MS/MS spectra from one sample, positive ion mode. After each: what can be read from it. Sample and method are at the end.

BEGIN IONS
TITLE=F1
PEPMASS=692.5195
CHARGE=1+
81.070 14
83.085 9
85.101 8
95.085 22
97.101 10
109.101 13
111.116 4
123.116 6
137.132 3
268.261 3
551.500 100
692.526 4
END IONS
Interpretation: Level 3: PE 32:0 | C37H74NO8P | [M+H]+. Observed at 5.4 min.
Peak formulas, by exact mass: 81.070 C6H9+ | 83.085 C6H11+ | 85.101 C6H13+ | 95.085 C7H11+ | 97.101 C7H13+ | 109.101 C8H13+ | 111.116 C8H15+ | 123.116 C9H15+ | 551.500 C35H67O4+ | 692.526 C37H75NO8P+ (precursor)

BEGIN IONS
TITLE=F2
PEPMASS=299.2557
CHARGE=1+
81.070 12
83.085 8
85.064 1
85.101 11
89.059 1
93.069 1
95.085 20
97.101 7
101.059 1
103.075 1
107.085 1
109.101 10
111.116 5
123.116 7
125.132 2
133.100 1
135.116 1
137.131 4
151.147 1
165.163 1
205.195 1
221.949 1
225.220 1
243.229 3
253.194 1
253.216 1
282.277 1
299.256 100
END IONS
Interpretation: The ion is C18H35O3+. Confidence 1.00. Observed at 5.1 min.
Peak formulas, by exact mass: 81.070 C6H9+ | 83.085 C6H11+ | 85.064 C5H9O+ | 85.101 C6H13+ | 93.069 C7H9+ | 95.085 C7H11+ | 97.101 C7H13+ | 103.075 C5H11O2+ | 107.085 C8H11+ | 109.101 C8H13+ | 111.116 C8H15+ | 123.116 C9H15+ | 125.132 C9H17+ | 137.131 C10H17+ | 151.147 C11H19+ | 225.220 C15H29O+ (C3H6O2 lost) | 243.229 C15H31O2+ (C3H4O lost) | 253.216 C16H29O2+ (C2H6O lost) | 299.256 C18H35O3+ (precursor)

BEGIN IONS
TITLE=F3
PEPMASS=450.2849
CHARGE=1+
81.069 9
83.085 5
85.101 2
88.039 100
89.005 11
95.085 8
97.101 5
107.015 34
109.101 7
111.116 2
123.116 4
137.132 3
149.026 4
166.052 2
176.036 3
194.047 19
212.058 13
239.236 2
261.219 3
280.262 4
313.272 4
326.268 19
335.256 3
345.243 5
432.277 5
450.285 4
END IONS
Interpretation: Best ion formula, uncertain: C22H44NO6S+. Confidence 0.72. Observed at 5.0 min.
Peak formulas, by exact mass: 81.069 C6H9+ | 83.085 C6H11+ | 88.039 C3H6NO2+ | 89.005 C3H5OS+ | 95.085 C7H11+ | 97.101 C7H13+ | 107.015 C3H7O2S+ | 109.101 C8H13+ | 194.047 C6H12NO4S+ | 212.058 C6H14NO5S+ | 313.272 C19H37O3+ | 326.268 C19H36NO3+ | 345.243 C19H37O3S+ | 450.285 C22H44NO6S+ (precursor)

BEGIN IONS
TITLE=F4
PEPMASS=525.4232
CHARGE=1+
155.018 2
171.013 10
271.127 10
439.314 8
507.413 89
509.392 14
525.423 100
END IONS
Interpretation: C30H57N2O5+ fits the precursor and fragments; [M+H]+ of C30H56N2O5. Structure not assigned. Observed at 5.8 min.
Peak formulas, by exact mass: 271.127 C12H19N2O5+ | 439.314 C24H43N2O5+ (C6H14 lost) | 507.413 C30H55N2O4+ (H2O lost) | 509.392 C29H53N2O5+ (CH4 lost) | 525.423 C30H57N2O5+ (precursor)

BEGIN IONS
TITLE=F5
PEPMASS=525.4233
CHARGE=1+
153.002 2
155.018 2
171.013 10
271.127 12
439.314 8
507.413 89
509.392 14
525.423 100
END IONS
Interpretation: Best formula C30H56N2O5 as [M+H]+; not identified further. Observed at 5.6 min.
Peak formulas, by exact mass: 271.127 C12H19N2O5+ | 439.314 C24H43N2O5+ (C6H14 lost) | 507.413 C30H55N2O4+ (H2O lost) | 509.392 C29H53N2O5+ (CH4 lost) | 525.423 C30H57N2O5+ (precursor)

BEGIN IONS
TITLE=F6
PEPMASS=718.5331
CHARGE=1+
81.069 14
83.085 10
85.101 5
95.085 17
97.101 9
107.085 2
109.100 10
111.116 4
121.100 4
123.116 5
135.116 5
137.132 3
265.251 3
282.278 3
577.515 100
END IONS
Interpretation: Fragments are those of a phosphatidylethanolamine. Mass fits PE 34:1, C39H76NO8P, as [M+H]+. Observed at 5.3 min.
Peak formulas, by exact mass: 81.069 C6H9+ | 83.085 C6H11+ | 85.101 C6H13+ | 95.085 C7H11+ | 97.101 C7H13+ | 109.100 C8H13+ | 121.100 C9H13+ | 123.116 C9H15+ | 135.116 C10H15+ | 577.515 C37H69O4+

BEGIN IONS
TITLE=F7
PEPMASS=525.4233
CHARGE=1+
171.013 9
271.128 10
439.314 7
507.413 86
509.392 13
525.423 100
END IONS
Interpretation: C30H57N2O5+ fits the precursor and fragments; [M+H]+ of C30H56N2O5. Structure not assigned. Observed at 5.2 min.
Peak formulas, by exact mass: 271.128 C12H19N2O5+ | 439.314 C24H43N2O5+ (C6H14 lost) | 507.413 C30H55N2O4+ (H2O lost) | 509.392 C29H53N2O5+ (CH4 lost) | 525.423 C30H57N2O5+ (precursor)

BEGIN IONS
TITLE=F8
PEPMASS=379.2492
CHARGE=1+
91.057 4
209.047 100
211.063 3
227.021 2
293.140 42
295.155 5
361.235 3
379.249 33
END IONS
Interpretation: Best formula C19H38O5S as [M+H]+; not identified further. Observed at 8.2 min.
Peak formulas, by exact mass: 91.057 C4H11S+ | 209.047 C7H13O5S+ | 293.140 C13H25O5S+ (C6H14 lost) | 295.155 C13H27O5S+ (C6H12 lost) | 379.249 C19H39O5S+ (precursor)

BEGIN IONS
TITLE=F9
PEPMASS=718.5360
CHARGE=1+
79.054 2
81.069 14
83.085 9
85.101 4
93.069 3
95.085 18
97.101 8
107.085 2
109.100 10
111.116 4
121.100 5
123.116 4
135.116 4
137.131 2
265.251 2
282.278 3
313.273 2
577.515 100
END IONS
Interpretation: Lipid: PE 34:1 (C39H76NO8P, [M+H]+). Observed at 5.3 min.
Peak formulas, by exact mass: 81.069 C6H9+ | 83.085 C6H11+ | 85.101 C6H13+ | 95.085 C7H11+ | 97.101 C7H13+ | 109.100 C8H13+ | 121.100 C9H13+ | 123.116 C9H15+ | 577.515 C37H69O4+

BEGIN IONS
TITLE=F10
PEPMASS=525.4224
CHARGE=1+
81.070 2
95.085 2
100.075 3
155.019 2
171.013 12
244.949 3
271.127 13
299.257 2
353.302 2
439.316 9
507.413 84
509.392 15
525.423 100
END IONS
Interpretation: Best formula C30H56N2O5 as [M+H]+; not identified further. Observed at 5.0 min.
Peak formulas, by exact mass: 271.127 C12H19N2O5+ | 507.413 C30H55N2O4+ (H2O lost) | 509.392 C29H53N2O5+ (CH4 lost) | 525.423 C30H57N2O5+ (precursor)

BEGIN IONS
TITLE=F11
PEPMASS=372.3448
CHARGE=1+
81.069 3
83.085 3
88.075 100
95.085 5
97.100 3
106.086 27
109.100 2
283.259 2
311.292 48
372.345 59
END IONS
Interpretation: Level 3: related to the [M+H]+ ion of Lauryl diethanolamide, CCCCCCCCCCCC(=O)N(CCO)CCO, with +C6H12 (+84.0939 Da). Likely C22H45NO3, observed as [M+H]+. The link is tentative. Observed at 5.1 min.
Peak formulas, by exact mass: 81.069 C6H9+ | 83.085 C6H11+ | 88.075 C4H10NO+ | 95.085 C7H11+ | 97.100 C7H13+ | 106.086 C4H12NO2+ | 109.100 C8H13+ | 311.292 C20H39O2+ (C2H7NO lost) | 372.345 C22H46NO3+ (precursor)

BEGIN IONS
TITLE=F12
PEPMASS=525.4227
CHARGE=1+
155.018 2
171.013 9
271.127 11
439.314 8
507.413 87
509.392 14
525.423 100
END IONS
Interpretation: C30H57N2O5+ fits the precursor and fragments; [M+H]+ of C30H56N2O5. Structure not assigned. Observed at 5.4 min.
Peak formulas, by exact mass: 271.127 C12H19N2O5+ | 439.314 C24H43N2O5+ (C6H14 lost) | 507.413 C30H55N2O4+ (H2O lost) | 509.392 C29H53N2O5+ (CH4 lost) | 525.423 C30H57N2O5+ (precursor)

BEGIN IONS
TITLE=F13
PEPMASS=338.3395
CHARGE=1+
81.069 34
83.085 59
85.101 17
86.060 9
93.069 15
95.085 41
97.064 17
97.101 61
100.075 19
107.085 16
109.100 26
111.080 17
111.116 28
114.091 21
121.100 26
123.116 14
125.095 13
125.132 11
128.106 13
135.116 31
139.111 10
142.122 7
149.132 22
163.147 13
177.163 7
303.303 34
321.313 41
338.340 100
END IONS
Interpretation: The ion is C22H44NO+. Likely class: Fatty Acyls. Confidence 1.00. Observed at 5.4 min.
Peak formulas, by exact mass: 81.069 C6H9+ | 83.085 C6H11+ | 85.101 C6H13+ | 86.060 C4H8NO+ | 93.069 C7H9+ | 95.085 C7H11+ | 97.064 C6H9O+ | 97.101 C7H13+ | 100.075 C5H10NO+ | 107.085 C8H11+ | 109.100 C8H13+ | 111.080 C7H11O+ | 111.116 C8H15+ | 114.091 C6H12NO+ | 121.100 C9H13+ | 123.116 C9H15+ | 125.095 C8H13O+ | 125.132 C9H17+ | 128.106 C7H14NO+ | 135.116 C10H15+ | 139.111 C9H15O+ | 142.122 C8H16NO+ | 149.132 C11H17+ | 163.147 C12H19+ | 177.163 C13H21+ | 303.303 C22H39+ (H2O + NH3 lost) | 321.313 C22H41O+ (NH3 lost) | 338.340 C22H44NO+ (precursor)

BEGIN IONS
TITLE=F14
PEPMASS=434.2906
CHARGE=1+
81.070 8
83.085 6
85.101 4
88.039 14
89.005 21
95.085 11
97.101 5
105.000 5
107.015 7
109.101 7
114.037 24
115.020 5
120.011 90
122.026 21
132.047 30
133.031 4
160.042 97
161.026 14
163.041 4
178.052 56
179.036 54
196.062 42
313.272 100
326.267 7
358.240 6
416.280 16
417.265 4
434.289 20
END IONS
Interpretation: C22H44NO5S+; most likely C22H43NO5S as [M+H]+. No structure assigned. Confidence 0.99. Observed at 5.0 min.
Peak formulas, by exact mass: 81.070 C6H9+ | 83.085 C6H11+ | 85.101 C6H13+ | 88.039 C3H6NO2+ | 89.005 C3H5OS+ | 95.085 C7H11+ | 97.101 C7H13+ | 105.000 C3H5O2S+ | 107.015 C3H7O2S+ | 109.101 C8H13+ | 114.037 C5H8NS+ | 115.020 C5H7OS+ | 120.011 C3H6NO2S+ | 122.026 C3H8NO2S+ | 132.047 C5H10NOS+ | 133.031 C5H9O2S+ | 160.042 C6H10NO2S+ | 161.026 C6H9O3S+ | 178.052 C6H12NO3S+ | 179.036 C6H11O4S+ | 196.062 C6H14NO4S+ | 313.272 C19H37O3+ | 326.267 C19H36NO3+ | 358.240 C19H36NO3S+ (C3H8O2 lost) | 416.280 C22H42NO4S+ (H2O lost) | 417.265 C22H41O5S+ (NH3 lost) | 434.289 C22H44NO5S+ (precursor)
Possible structures for C22H43NO5S [M+H]+ (probability): CCCCCCCCCCCCCCCC(=O)NC(CSCC(O)CO)C(=O)O (0.14) | CCCCCCCCCCCCCCCC(=O)OCC(O)CSCC(N)C(=O)O (in silico) (0.12) | none of these (0.74)

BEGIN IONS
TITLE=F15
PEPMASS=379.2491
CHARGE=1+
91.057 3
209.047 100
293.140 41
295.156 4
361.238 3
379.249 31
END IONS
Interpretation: Ion C19H39O5S+; neutral C19H38O5S, RDBE 1; structure open. Observed at 8.3 min.
Peak formulas, by exact mass: 209.047 C7H13O5S+ | 293.140 C13H25O5S+ (C6H14 lost) | 295.156 C13H27O5S+ (C6H12 lost) | 379.249 C19H39O5S+ (precursor)

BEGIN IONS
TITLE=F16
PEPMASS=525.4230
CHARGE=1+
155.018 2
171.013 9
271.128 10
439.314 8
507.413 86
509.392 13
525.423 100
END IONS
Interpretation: Level 4: C30H56N2O5 | [M+H]+. Observed at 5.3 min.
Peak formulas, by exact mass: 271.128 C12H19N2O5+ | 439.314 C24H43N2O5+ (C6H14 lost) | 507.413 C30H55N2O4+ (H2O lost) | 509.392 C29H53N2O5+ (CH4 lost) | 525.423 C30H57N2O5+ (precursor)

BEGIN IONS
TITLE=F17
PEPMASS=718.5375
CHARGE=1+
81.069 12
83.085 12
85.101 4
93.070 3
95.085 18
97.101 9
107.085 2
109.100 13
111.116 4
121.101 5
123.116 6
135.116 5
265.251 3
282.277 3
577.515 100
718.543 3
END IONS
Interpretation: The ion is C39H77NO8P+. Confidence 1.00. Observed at 5.2 min.
Peak formulas, by exact mass: 81.069 C6H9+ | 83.085 C6H11+ | 95.085 C7H11+ | 97.101 C7H13+ | 109.100 C8H13+ | 121.101 C9H13+ | 123.116 C9H15+ | 135.116 C10H15+ | 577.515 C37H69O4+

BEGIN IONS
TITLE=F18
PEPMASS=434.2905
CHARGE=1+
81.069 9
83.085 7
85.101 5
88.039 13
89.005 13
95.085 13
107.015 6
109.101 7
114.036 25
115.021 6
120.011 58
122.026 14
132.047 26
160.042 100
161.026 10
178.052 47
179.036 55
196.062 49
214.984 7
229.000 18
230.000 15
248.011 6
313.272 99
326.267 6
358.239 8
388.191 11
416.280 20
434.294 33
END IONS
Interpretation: C22H44NO5S+; most likely C22H43NO5S as [M+H]+. No structure assigned. Confidence 0.99. Observed at 5.1 min.
Peak formulas, by exact mass: 81.069 C6H9+ | 83.085 C6H11+ | 85.101 C6H13+ | 88.039 C3H6NO2+ | 89.005 C3H5OS+ | 95.085 C7H11+ | 107.015 C3H7O2S+ | 109.101 C8H13+ | 114.036 C5H8NS+ | 115.021 C5H7OS+ | 120.011 C3H6NO2S+ | 122.026 C3H8NO2S+ | 132.047 C5H10NOS+ | 160.042 C6H10NO2S+ | 161.026 C6H9O3S+ | 178.052 C6H12NO3S+ | 179.036 C6H11O4S+ | 196.062 C6H14NO4S+ | 313.272 C19H37O3+ | 326.267 C19H36NO3+ | 358.239 C19H36NO3S+ (C3H8O2 lost) | 416.280 C22H42NO4S+ (H2O lost) | 434.294 C22H44NO5S+ (precursor)
Possible structures for C22H43NO5S [M+H]+ (probability): CCCCCCCCCCCCCCCC(=O)NC(CSCC(O)CO)C(=O)O (0.14) | CCCCCCCCCCCCCCCC(=O)OCC(O)CSCC(N)C(=O)O (in silico) (0.12) | none of these (0.74)

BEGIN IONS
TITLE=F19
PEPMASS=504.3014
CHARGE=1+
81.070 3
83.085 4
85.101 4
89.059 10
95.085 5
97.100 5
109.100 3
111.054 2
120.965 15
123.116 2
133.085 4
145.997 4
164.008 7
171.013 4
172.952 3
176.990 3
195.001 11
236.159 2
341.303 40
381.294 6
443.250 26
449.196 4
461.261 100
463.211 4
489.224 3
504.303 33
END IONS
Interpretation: [M+Na]+ of C23H48NO7P. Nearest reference: LPE 18:0; the fit is partial. Observed at 5.0 min.
Peak formulas, by exact mass: 95.085 C7H11+ | 97.100 C7H13+ | 109.100 C8H13+ | 145.997 C2H6NNaO3P+ | 164.008 C2H8NNaO4P+ | 195.001 C3H9NaO6P+ | 341.303 C21H41O3+ | 381.294 C21H42NaO4+ | 443.250 C21H41NaO6P+ (C2H7NO lost) | 461.261 C21H43NaO7P+ (C2H5N lost) | 504.303 C23H48NNaO7P+ (precursor)

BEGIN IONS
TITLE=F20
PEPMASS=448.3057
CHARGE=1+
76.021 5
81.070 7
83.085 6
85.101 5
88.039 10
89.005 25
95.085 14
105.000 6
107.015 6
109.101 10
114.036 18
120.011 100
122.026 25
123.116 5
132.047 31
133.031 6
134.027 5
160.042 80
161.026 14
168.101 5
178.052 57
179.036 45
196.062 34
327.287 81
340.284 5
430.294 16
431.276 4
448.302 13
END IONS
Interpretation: C23H46NO5S+; most likely C23H45NO5S as [M+H]+. No structure assigned. Confidence 0.89. Observed at 5.1 min.
Peak formulas, by exact mass: 76.021 C2H6NS+ | 81.070 C6H9+ | 83.085 C6H11+ | 85.101 C6H13+ | 88.039 C3H6NO2+ | 89.005 C3H5OS+ | 95.085 C7H11+ | 105.000 C3H5O2S+ | 107.015 C3H7O2S+ | 109.101 C8H13+ | 114.036 C5H8NS+ | 120.011 C3H6NO2S+ | 122.026 C3H8NO2S+ | 123.116 C9H15+ | 132.047 C5H10NOS+ | 133.031 C5H9O2S+ | 134.027 C4H8NO2S+ | 160.042 C6H10NO2S+ | 161.026 C6H9O3S+ | 168.101 C9H14NO2+ | 178.052 C6H12NO3S+ | 179.036 C6H11O4S+ | 196.062 C6H14NO4S+ | 327.287 C20H39O3+ | 430.294 C23H44NO4S+ (H2O lost) | 448.302 C23H46NO5S+ (precursor)

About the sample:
Mass spectrometer: Q Exactive
Study design: Melon seeds were treated with Bacillus subtilis or purified extracellular matrix components (TasA, fengycin) and the metabolome of the resulting radicles was profiled by untargeted LC-MS/MS. The design compares treated radicles with water-treated controls.
Sample: run type: blank
Study: Bacterized roots 3 (missing samples)
MassIVE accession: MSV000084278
